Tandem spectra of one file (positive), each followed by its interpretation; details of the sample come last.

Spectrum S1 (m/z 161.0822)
# intense [>30%]
120.056 [C6H6N3+ loss of C2H3N],121.064 [C6H7N3+•],161.082 [C8H9N4+ precursor]
# moderate [5-30%]
79.029 [C4H3N2+ loss of C4H6N2],93.045 [C5H5N2+ loss of C3H4N2],134.071 [C7H8N3+ loss of HCN],138.066
# faint [<5%]
107.061
Which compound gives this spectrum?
Ion formula C8H9N4+; adduct and structure open. Retention 770 s.

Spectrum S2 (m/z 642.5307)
# intense [>30%]
102.055 [C4H8NO2+],120.066 [C4H10NO3+]
# moderate [5-30%]
144.066 [C6H10NO3+],338.270 [C20H36NO3+],356.280 [C20H38NO4+],370.296 [C21H40NO4+]
# faint [<5%]
83.086 [C6H11+],237.221 [C16H29O+],352.285 [C21H38NO3+],374.290
Identity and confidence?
Ion C37H72NO7+, likely [M+H]+ of C37H71NO7; structure open. Likely class: Carboxylic acids and derivatives. Retention 770 s.

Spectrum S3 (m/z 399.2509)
# intense [>30%]
83.086 [C6H11+],101.096 [C6H13O+ from *CCOCCCC],199.073 [C6H16O5P+],299.162 [C12H28O6P+ from *OP(=O)(OCCOCCCC)OCCOCCCC]
# moderate [5-30%]
98.984 [H4O4P+],125.000 [C2H6O4P+],143.011 [C2H8O5P+],399.252 [C18H40O7P+ precursor]
# faint [<5%]
142.122,243.099 [C8H20O6P+]
Best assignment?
[M+H]+, C18H39O7P, CCCCOCCOP(=O)(OCCOCCCC)OCCOCCCC, Tri(butoxyethyl)phosphate [level 2]. (Organic acids and derivatives > Organic phosphoric acids and derivatives). Retention 771 s.

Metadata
Instrument: Q Exactive
This injection: run type: blank
Data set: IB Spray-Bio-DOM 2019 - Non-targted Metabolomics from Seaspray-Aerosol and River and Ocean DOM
